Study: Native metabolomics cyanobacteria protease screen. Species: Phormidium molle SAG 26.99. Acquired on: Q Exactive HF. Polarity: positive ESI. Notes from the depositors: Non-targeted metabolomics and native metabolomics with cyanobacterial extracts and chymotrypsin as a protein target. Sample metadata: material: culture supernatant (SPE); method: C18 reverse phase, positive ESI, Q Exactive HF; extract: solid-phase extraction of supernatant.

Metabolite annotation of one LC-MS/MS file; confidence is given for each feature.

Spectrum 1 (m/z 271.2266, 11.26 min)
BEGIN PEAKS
217.1950;38
161.1324;23
147.1169;29
135.1169;23 <C10H15+>
133.1013;31
123.1171;19 <C9H15+>
121.1014;24 <C9H13+>
119.0857;21
111.1171;29 <C8H15+>
109.1015;33 <C8H13+>
97.1016;65 <C7H13+>
95.0859;59 <C7H11+>
83.0861;66 <C6H11+>
81.0704;57 <C6H9+>
69.0705;100 <C5H9+>
67.0549;24 <C5H7+>
57.0706;23 <C4H9+>
55.0549;38 <C4H7+>
END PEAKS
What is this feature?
Level 3: related to FA 16:1, with +O (+15.9949 Da). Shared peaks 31, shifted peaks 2. Ion C16H31O3+, neutral C16H30O3. Probably an extra oxygen (hydroxylated or oxidized form); the site is not known. The formula is firmer than the structure.

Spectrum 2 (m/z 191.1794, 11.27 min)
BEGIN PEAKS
191.1793;75 <C14H23+ precursor>
176.1198;14
173.1329;23
149.1324;27 <C11H17+ (C3H6 lost)>
147.1172;11 <C11H15+ (C3H8 lost)>
135.1169;67 <C10H15+ (C4H8 lost)>
131.0853;12
121.1014;100 <C9H13+ (C5H10 lost)>
109.1015;31 <C8H13+ (C6H10 lost)>
107.0859;66 <C8H11+ (C6H12 lost)>
95.0860;34 <C7H11+ (C7H12 lost)>
93.0704;73 <C7H9+ (C7H14 lost)>
91.0547;10 <C7H7+>
81.0705;31 <C6H9+>
79.0548;43 <C6H7+>
69.0705;20 <C5H9+>
67.0549;27 <C5H7+>
55.0547;11 <C4H7+>
END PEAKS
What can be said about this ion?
Ion formula C14H23+; adduct and structure open.

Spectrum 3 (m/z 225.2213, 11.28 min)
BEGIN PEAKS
225.2211;100 <C15H29O+ precursor>
189.1640;13
133.1010;9
123.1169;18 <C9H15+>
109.1014;45 <C8H13+>
105.0699;8
97.1015;17 <C7H13+>
95.0860;67 <C7H11+>
85.1017;17 <C6H13+>
85.0653;9 <C5H9O+>
83.0860;32 <C6H11+>
81.0704;50 <C6H9+>
71.0861;24 <C5H11+>
71.0498;72 <C4H7O+>
69.0705;39 <C5H9+>
67.0548;31 <C5H7+>
57.0706;56 <C4H9+>
55.0549;25 <C4H7+>
END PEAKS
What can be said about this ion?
Ion formula C15H29O+; adduct and structure open.
Ranked candidates: pentadec-2-en-4-one, CC=CC(=O)CCCCCCCCCCC as [M+H]+: 0.08; 2-hydroxypentadecan-4-one, CCCCCCCCCCCC(=O)CC(C)O as [M+H-H2O]+: 0.04; 1-hydroxypentadecan-4-one, CCCCCCCCCCCC(=O)CCCO as [M+H-H2O]+: 0.03; pentadec-3-en-2-one, CCCCCCCCCCCC=CC(C)=O as [M+H]+: 0.03; other: 0.82

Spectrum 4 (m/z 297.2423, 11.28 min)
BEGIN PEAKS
279.2318;48 <C18H31O2+ (H2O lost)>
243.2105;28 <C18H27+ (3 H2O lost)>
135.1169;37 <C10H15+>
133.1013;45 <C10H13+>
127.1118;47 <C8H15O+>
121.1013;43 <C9H13+>
119.0857;61 <C9H11+>
113.0963;34 <C7H13O+>
109.1015;45 <C8H13+>
107.0858;34 <C8H11+>
95.0859;70 <C7H11+>
93.0703;46 <C7H9+>
85.1017;33 <C6H13+>
83.0860;33 <C6H11+>
81.0704;76 <C6H9+>
69.0705;42 <C5H9+>
67.0548;57 <C5H7+>
57.0705;100 <C4H9+>
END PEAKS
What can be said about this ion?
Ion formula C18H33O3+; adduct and structure open.

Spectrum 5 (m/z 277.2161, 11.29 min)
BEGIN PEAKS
277.2160;71 <C18H29O2+ precursor>
217.1950;54 <C16H25+ (C2H4O2 lost)>
149.1325;35 <C11H17+>
147.1168;31 <C11H15+>
135.1169;65 <C10H15+>
133.1012;54 <C10H13+>
121.1013;71 <C9H13+>
119.0857;46 <C9H11+>
109.1015;36 <C8H13+>
107.0858;67 <C8H11+>
105.0702;31 <C8H9+>
95.0859;76 <C7H11+>
93.0703;100 <C7H9+>
91.0547;26 <C7H7+>
81.0704;89 <C6H9+>
79.0548;54 <C6H7+>
69.0705;31 <C5H9+>
67.0548;61 <C5H7+>
END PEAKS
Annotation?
Ion formula C18H29O2+; adduct and structure open.

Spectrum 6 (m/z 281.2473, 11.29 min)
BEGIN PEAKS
133.1013;19 <C10H13+>
127.1119;17 <C8H15O+>
123.1170;16 <C9H15+>
121.1014;18 <C9H13+>
113.0964;19 <C7H13O+>
111.1170;17 <C8H15+>
109.1015;38 <C8H13+>
107.0859;15 <C8H11+>
97.1016;52 <C7H13+>
95.0860;67 <C7H11+>
93.0703;21 <C7H9+>
85.1017;34 <C6H13+>
83.0861;73 <C6H11+>
81.0704;63 <C6H9+>
69.0705;100 <C5H9+>
67.0549;39 <C5H7+>
57.0706;94 <C4H9+>
55.0549;36 <C4H7+>
END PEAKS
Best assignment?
Ion formula C18H33O2+; adduct and structure open.

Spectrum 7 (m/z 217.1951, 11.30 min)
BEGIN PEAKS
217.1951;100 <C16H25+ precursor>
175.1481;16 <C13H19+ (C3H6 lost)>
161.1324;35 <C12H17+ (C4H8 lost)>
147.1169;36 <C11H15+ (C5H10 lost)>
135.1169;27 <C10H15+ (C6H10 lost)>
133.1013;50 <C10H13+ (C6H12 lost)>
123.1169;9 <C9H15+ (C7H10 lost)>
121.1013;27 <C9H13+ (C7H12 lost)>
119.0858;37 <C9H11+ (C7H14 lost)>
109.1015;18 <C8H13+>
107.0858;14 <C8H11+>
105.0702;26 <C8H9+>
95.0860;26 <C7H11+>
93.0703;19 <C7H9+>
91.0547;24 <C7H7+>
81.0704;22 <C6H9+>
79.0548;12 <C6H7+>
67.0548;14 <C5H7+>
END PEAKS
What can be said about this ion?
Ion formula C16H25+; adduct and structure open.

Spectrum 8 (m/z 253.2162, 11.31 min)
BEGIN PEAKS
225.2213;31 <C15H29O+ (CO lost)>
217.1953;33 <C16H25+ (2 H2O lost)>
133.1013;24 <C10H13+>
123.1171;27 <C9H15+>
121.1013;22 <C9H13+>
119.0857;21 <C9H11+>
109.1015;50 <C8H13+>
97.1016;40 <C7H13+>
95.0860;87 <C7H11+>
85.1017;37 <C6H13+>
83.0861;53 <C6H11+>
81.0704;79 <C6H9+>
71.0862;31 <C5H11+>
71.0498;22 <C4H7O+>
69.0705;76 <C5H9+>
67.0548;42 <C5H7+>
57.0706;100 <C4H9+>
55.0549;32 <C4H7+>
END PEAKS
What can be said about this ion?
Ion formula C16H29O2+; adduct and structure open.

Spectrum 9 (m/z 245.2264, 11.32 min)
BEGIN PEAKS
245.2263;100 <C18H29+ precursor>
175.1484;25 <C13H19+ (C5H10 lost)>
163.1475;20
161.1328;47 <C12H17+ (C6H12 lost)>
147.1170;42 <C11H15+ (C7H14 lost)>
133.1013;61 <C10H13+>
121.1014;28 <C9H13+>
119.0857;38 <C9H11+>
109.1013;15 <C8H13+>
107.0859;24 <C8H11+>
105.0703;26 <C8H9+>
95.0859;37 <C7H11+>
93.0701;30 <C7H9+>
91.0548;24 <C7H7+>
81.0704;34 <C6H9+>
79.0550;17 <C6H7+>
69.0705;17 <C5H9+>
67.0549;23 <C5H7+>
END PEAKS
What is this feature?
Ion formula C18H29+; adduct and structure open.

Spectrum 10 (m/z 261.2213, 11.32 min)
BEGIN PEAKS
261.2212;100 <C18H29O+ precursor>
243.2108;55 <C18H27+ (H2O lost)>
173.1326;21 <C13H17+ (C5H12O lost)>
159.1170;20 <C12H15+>
149.1326;19 <C11H17+>
145.1011;24 <C11H13+>
135.1170;32 <C10H15+>
133.1012;22 <C10H13+>
131.0855;23 <C10H11+>
121.1014;48 <C9H13+>
119.0858;23 <C9H11+>
109.1016;28 <C8H13+>
107.0859;50 <C8H11+>
95.0860;46 <C7H11+>
93.0704;49 <C7H9+>
81.0705;44 <C6H9+>
79.0548;30 <C6H7+>
67.0548;34 <C5H7+>
END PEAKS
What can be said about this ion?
Ion formula C18H29O+; adduct and structure open. Likely class: Fatty Acyls.

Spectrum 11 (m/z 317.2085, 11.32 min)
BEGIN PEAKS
317.2084;100 <C18H30NaO3+ precursor>
299.1978;6
229.1335;5
215.1422;7
159.1165;5 <C12H15+>
147.1170;6 <C11H15+>
133.1009;5 <C10H13+>
123.1174;6 <C9H15+>
121.1018;4 <C9H13+>
119.0859;6 <C9H11+>
109.1016;7 <C8H13+>
107.0857;8 <C8H11+>
95.0860;11 <C7H11+>
83.0859;7 <C6H11+>
81.0704;13 <C6H9+>
69.0705;12 <C5H9+>
67.0548;6 <C5H7+>
57.0706;5 <C4H9+>
END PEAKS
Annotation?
Ion formula C18H30NaO3+; adduct and structure open. This ion alone may not settle the call.

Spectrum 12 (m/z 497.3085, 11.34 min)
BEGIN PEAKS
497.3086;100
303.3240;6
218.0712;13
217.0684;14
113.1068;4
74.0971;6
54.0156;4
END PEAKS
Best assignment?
Unassigned.

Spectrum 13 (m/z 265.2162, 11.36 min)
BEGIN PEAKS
265.2159;11 <C17H29O2+ precursor>
149.1325;8 <C11H17+>
137.1324;8 <C10H17+>
135.1170;14 <C10H15+>
123.1171;26 <C9H15+>
121.1013;17 <C9H13+>
109.1015;47 <C8H13+>
107.0859;15 <C8H11+>
97.1017;10 <C7H13+>
95.0860;81 <C7H11+>
93.0703;19 <C7H9+>
83.0861;17 <C6H11+>
81.0704;100 <C6H9+>
79.0547;13 <C6H7+>
69.0705;23 <C5H9+>
67.0549;82 <C5H7+>
57.0706;7 <C4H9+>
55.0548;11 <C4H7+>
END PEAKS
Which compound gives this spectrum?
Ion formula C17H29O2+; adduct and structure open.

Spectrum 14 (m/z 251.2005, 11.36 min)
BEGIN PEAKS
251.2006;55 <C16H27O2+ precursor>
215.1794;17 <C16H23+ (2 H2O lost)>
149.1325;12 <C11H17+>
135.1169;21 <C10H15+>
133.1013;21 <C10H13+>
121.1014;34 <C9H13+>
119.0857;14 <C9H11+>
111.0808;15 <C7H11O+>
109.1015;59 <C8H13+>
107.0859;28 <C8H11+>
97.0652;58 <C6H9O+>
95.0860;100 <C7H11+>
93.0704;38 <C7H9+>
83.0861;17 <C6H11+>
81.0704;61 <C6H9+>
79.0548;21 <C6H7+>
69.0705;17 <C5H9+>
67.0549;51 <C5H7+>
END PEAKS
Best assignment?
Ion formula C16H27O2+; adduct and structure open. Likely class: Fatty Acyls.

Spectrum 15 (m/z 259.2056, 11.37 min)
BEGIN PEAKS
259.2056;88 <C18H27O+ precursor>
241.1950;100 <C18H25+ (H2O lost)>
215.1795;17 <C16H23+ (C2H4O lost)>
199.1481;18 <C15H19+ (C3H8O lost)>
185.1325;22 <C14H17+ (C4H10O lost)>
175.1482;18 <C13H19+ (C5H8O lost)>
173.1326;20 <C13H17+ (C5H10O lost)>
171.1168;28 <C13H15+ (C5H12O lost)>
159.1169;32 <C12H15+>
157.1012;14 <C12H13+>
147.1168;16 <C11H15+>
145.1012;22 <C11H13+>
133.1012;20 <C10H13+>
131.0857;22 <C10H11+>
121.1013;14 <C9H13+>
119.0858;15 <C9H11+>
105.0702;15 <C8H9+>
95.0860;14 <C7H11+>
END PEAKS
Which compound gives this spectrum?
Ion formula C18H27O+; adduct and structure open. Likely class: Fatty Acyls.

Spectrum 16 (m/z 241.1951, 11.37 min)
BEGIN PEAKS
241.1949;100 <C18H25+ precursor>
213.1638;8 <C16H21+ (C2H4 lost)>
199.1481;18 <C15H19+ (C3H6 lost)>
185.1324;23 <C14H17+ (C4H8 lost)>
173.1324;10 <C13H17+ (C5H8 lost)>
171.1167;28 <C13H15+ (C5H10 lost)>
159.1169;23 <C12H15+ (C6H10 lost)>
157.1012;15 <C12H13+ (C6H12 lost)>
147.1169;7 <C11H15+ (C7H10 lost)>
145.1012;15 <C11H13+ (C7H12 lost)>
143.0855;8 <C11H11+ (C7H14 lost)>
133.1013;7 <C10H13+>
131.0856;17 <C10H11+>
129.0699;6 <C10H9+>
119.0856;5 <C9H11+>
117.0701;8 <C9H9+>
95.0860;6 <C7H11+>
81.0704;6 <C6H9+>
END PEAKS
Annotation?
Ion formula C18H25+; adduct and structure open.

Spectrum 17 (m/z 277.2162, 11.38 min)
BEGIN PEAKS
277.2162;82 <C18H29O2+ precursor>
217.1952;22 <C16H25+ (C2H4O2 lost)>
149.1325;46 <C11H17+>
147.1168;31 <C11H15+>
135.1169;71 <C10H15+>
133.1013;33 <C10H13+>
123.1170;42 <C9H15+>
121.1014;81 <C9H13+>
119.0858;31 <C9H11+>
109.1015;54 <C8H13+>
107.0859;67 <C8H11+>
105.0702;21 <C8H9+>
95.0860;61 <C7H11+>
93.0703;100 <C7H9+>
81.0704;85 <C6H9+>
79.0548;53 <C6H7+>
69.0705;29 <C5H9+>
67.0549;67 <C5H7+>
END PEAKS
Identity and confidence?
Ion formula C18H29O2+; adduct and structure open.

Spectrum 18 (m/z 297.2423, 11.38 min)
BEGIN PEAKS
279.2318;57 <C18H31O2+ (H2O lost)>
261.2212;25 <C18H29O+ (2 H2O lost)>
149.1326;41 <C11H17+>
135.1170;21 <C10H15+>
123.1171;19 <C9H15+>
121.1014;32 <C9H13+>
111.0808;14 <C7H11O+>
109.1015;59 <C8H13+>
107.0858;32 <C8H11+>
97.0652;15 <C6H9O+>
95.0860;100 <C7H11+>
93.0703;34 <C7H9+>
83.0861;49 <C6H11+>
81.0704;87 <C6H9+>
79.0548;15 <C6H7+>
69.0705;41 <C5H9+>
67.0549;53 <C5H7+>
55.0549;19 <C4H7+>
END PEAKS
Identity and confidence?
Ion formula C18H33O3+; adduct and structure open.

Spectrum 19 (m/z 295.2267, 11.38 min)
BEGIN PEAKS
295.2268;72 <C18H31O3+ precursor>
277.2162;33 <C18H29O2+ (H2O lost)>
147.1169;39 <C11H15+>
135.1169;46 <C10H15+>
133.1013;33 <C10H13+>
123.0806;37 <C8H11O+>
121.1014;57 <C9H13+>
119.0858;32 <C9H11+>
113.0964;43 <C7H13O+>
109.1015;58 <C8H13+>
107.0859;60 <C8H11+>
95.0860;100 <C7H11+>
93.0704;70 <C7H9+>
85.1018;32 <C6H13+>
81.0704;100 <C6H9+>
79.0548;41 <C6H7+>
69.0705;61 <C5H9+>
67.0549;78 <C5H7+>
END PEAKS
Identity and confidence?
Ion formula C18H31O3+; adduct and structure open.

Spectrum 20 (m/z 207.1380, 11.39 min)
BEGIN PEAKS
207.1380;24 <C13H19O2+ precursor>
189.1274;18 <C13H17O+ (H2O lost)>
171.1168;25 <C13H15+ (2 H2O lost)>
161.1325;8 <C12H17+ (CH2O2 lost)>
147.1168;100 <C11H15+ (C2H4O2 lost)>
145.1013;8 <C11H13+ (C2H6O2 lost)>
119.0858;9 <C9H11+ (C4H8O2 lost)>
107.0858;4 <C8H11+>
105.0703;12 <C8H9+>
93.0704;8 <C7H9+>
91.0547;7 <C7H7+>
81.0705;5 <C6H9+>
79.0548;8 <C6H7+>
67.0549;6 <C5H7+>
END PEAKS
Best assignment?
Ion formula C13H19O2+; adduct and structure open.

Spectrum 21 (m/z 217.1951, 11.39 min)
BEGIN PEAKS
217.1952;100 <C16H25+ precursor>
175.1481;17 <C13H19+ (C3H6 lost)>
161.1326;30 <C12H17+ (C4H8 lost)>
147.1169;34 <C11H15+ (C5H10 lost)>
135.1170;29 <C10H15+ (C6H10 lost)>
133.1013;49 <C10H13+ (C6H12 lost)>
123.1171;9 <C9H15+ (C7H10 lost)>
121.1014;31 <C9H13+ (C7H12 lost)>
119.0858;30 <C9H11+ (C7H14 lost)>
109.1015;20 <C8H13+>
107.0859;16 <C8H11+>
105.0703;22 <C8H9+>
95.0860;29 <C7H11+>
93.0704;21 <C7H9+>
91.0547;23 <C7H7+>
81.0705;23 <C6H9+>
79.0548;13 <C6H7+>
67.0549;15 <C5H7+>
END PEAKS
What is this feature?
Ion formula C16H25+; adduct and structure open. May be an in-source fragment of 17.

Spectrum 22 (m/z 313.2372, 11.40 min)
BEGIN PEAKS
295.2277;35 <C18H31O3+ (H2O lost)>
277.2156;33
217.1951;42
133.1013;36 <C10H13+>
121.1013;47 <C9H13+>
119.0859;36 <C9H11+>
113.0964;33 <C7H13O+>
109.1015;54 <C8H13+>
107.0858;35 <C8H11+>
95.0860;100 <C7H11+>
93.0703;45 <C7H9+>
85.1018;39 <C6H13+>
83.0861;35 <C6H11+>
81.0704;90 <C6H9+>
71.0862;47 <C5H11+>
69.0705;48 <C5H9+>
67.0549;63 <C5H7+>
57.0705;48 <C4H9+>
END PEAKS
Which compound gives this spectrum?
Level 3: related to FA 18:3;O, with +H2O (+18.0106 Da). 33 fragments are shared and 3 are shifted. That gives C18H33O4+. Suggests water added: a hydrated form, or a less dehydrated ion of the same compound. The scaffold is a hypothesis.

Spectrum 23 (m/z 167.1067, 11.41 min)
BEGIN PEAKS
149.0961;19 <C10H13O+ (H2O lost)>
131.0856;11 <C10H11+ (2 H2O lost)>
121.1014;19 <C9H13+ (CH2O2 lost)>
107.0858;100 <C8H11+ (C2H4O2 lost)>
105.0703;9 <C8H9+ (C2H6O2 lost)>
93.0703;17 <C7H9+ (C3H6O2 lost)>
79.0548;25 <C6H7+ (C4H8O2 lost)>
67.0548;14 <C5H7+>
END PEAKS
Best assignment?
Ion formula C10H15O2+; adduct and structure open.

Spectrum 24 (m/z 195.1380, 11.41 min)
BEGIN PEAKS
195.1381;16 <C12H19O2+ precursor>
177.1275;28 <C12H17O+ (H2O lost)>
159.1169;17 <C12H15+ (2 H2O lost)>
149.1326;17 <C11H17+ (CH2O2 lost)>
135.1169;100 <C10H15+ (C2H4O2 lost)>
135.0805;8 <C9H11O+ (C3H8O lost)>
133.1012;12 <C10H13+ (C2H6O2 lost)>
131.0857;5 <C10H11+ (C2H8O2 lost)>
121.1014;7 <C9H13+ (C3H6O2 lost)>
121.0652;7 <C8H9O+ (C4H10O lost)>
107.0859;22 <C8H11+ (C4H8O2 lost)>
95.0860;39 <C7H11+>
93.0704;58 <C7H9+>
91.0548;6 <C7H7+>
81.0704;50 <C6H9+>
79.0548;17 <C6H7+>
69.0705;6 <C5H9+>
67.0549;17 <C5H7+>
END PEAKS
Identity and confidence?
Ion formula C12H19O2+; adduct and structure open.

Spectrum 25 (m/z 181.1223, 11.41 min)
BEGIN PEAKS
181.1221;11 <C11H17O2+ precursor>
163.1117;22 <C11H15O+ (H2O lost)>
145.1012;15 <C11H13+ (2 H2O lost)>
135.1169;20 <C10H15+ (CH2O2 lost)>
121.1014;100 <C9H13+ (C2H4O2 lost)>
119.0857;9 <C9H11+ (C2H6O2 lost)>
107.0858;11 <C8H11+ (C3H6O2 lost)>
95.0859;4 <C7H11+ (C4H6O2 lost)>
93.0704;29 <C7H9+ (C4H8O2 lost)>
81.0704;27 <C6H9+>
79.0548;18 <C6H7+>
67.0549;14 <C5H7+>
END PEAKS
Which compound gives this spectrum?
Ion C11H17O2+, likely [M+H]+ of C11H16O2; structure open.

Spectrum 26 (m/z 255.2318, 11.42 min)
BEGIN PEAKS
219.2111;31 <C16H27+ (2 H2O lost)>
149.1327;30
135.1171;39 <C10H15+>
121.1014;34 <C9H13+>
109.1015;31 <C8H13+>
107.0859;33 <C8H11+>
97.1016;57 <C7H13+>
97.0653;26 <C6H9O+>
95.0860;58 <C7H11+>
93.0704;29 <C7H9+>
85.1018;32 <C6H13+>
83.0861;86 <C6H11+>
81.0705;56 <C6H9+>
71.0862;50 <C5H11+>
69.0705;100 <C5H9+>
67.0549;26 <C5H7+>
57.0706;77 <C4H9+>
55.0549;34 <C4H7+>
END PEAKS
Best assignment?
Ion formula C16H31O2+; adduct and structure open. Likely class: Fatty Acyls.

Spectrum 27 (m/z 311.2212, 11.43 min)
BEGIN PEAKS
311.2184;39
293.2114;47 <C18H29O3+ (H2O lost)>
275.2010;30 <C18H27O2+ (2 H2O lost)>
133.1012;27 <C10H13+>
121.1015;27 <C9H13+>
119.0856;28 <C9H11+>
115.0392;65 <C5H7O3+>
109.1014;48 <C8H13+>
107.0857;27 <C8H11+>
95.0859;72 <C7H11+>
93.0703;35 <C7H9+>
87.0445;100 <C4H7O2+>
83.0860;30 <C6H11+>
81.0704;75 <C6H9+>
71.0861;32 <C5H11+>
69.0705;46 <C5H9+>
67.0549;57 <C5H7+>
57.0706;33 <C4H9+>
END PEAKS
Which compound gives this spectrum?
Ion formula C18H31O4+; adduct and structure open.

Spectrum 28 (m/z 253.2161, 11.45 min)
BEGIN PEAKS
235.2056;37 <C16H27O+ (H2O lost)>
217.1951;87 <C16H25+ (2 H2O lost)>
161.1325;38
147.1168;42
135.1169;34 <C10H15+>
133.1013;57 <C10H13+>
121.1014;39 <C9H13+>
119.0858;43 <C9H11+>
109.1015;57 <C8H13+>
97.1016;64 <C7H13+>
95.0860;97 <C7H11+>
93.0703;35 <C7H9+>
83.0861;69 <C6H11+>
81.0704;89 <C6H9+>
69.0705;100 <C5H9+>
67.0549;41 <C5H7+>
57.0706;40 <C4H9+>
55.0549;35 <C4H7+>
END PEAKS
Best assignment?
Ion formula C16H29O2+; adduct and structure open. Likely class: Fatty Acyls.

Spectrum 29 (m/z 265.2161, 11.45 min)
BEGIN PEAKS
265.2167;22 <C17H29O2+ precursor>
247.2054;15 <C17H27O+ (H2O lost)>
229.1950;17 <C17H25+ (2 H2O lost)>
205.1951;33 <C15H25+ (C2H4O2 lost)>
149.0962;40 <C10H13O+>
135.1169;26 <C10H15+>
135.0805;27 <C9H11O+>
131.0857;25 <C10H11+>
123.1170;23 <C9H15+>
121.1014;53 <C9H13+>
109.1015;42 <C8H13+>
107.0859;75 <C8H11+>
95.0860;81 <C7H11+>
93.0703;89 <C7H9+>
81.0704;100 <C6H9+>
79.0548;27 <C6H7+>
69.0705;27 <C5H9+>
67.0549;73 <C5H7+>
END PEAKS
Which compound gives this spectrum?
Ion formula C17H29O2+; adduct and structure open. Likely class: Fatty Acyls.
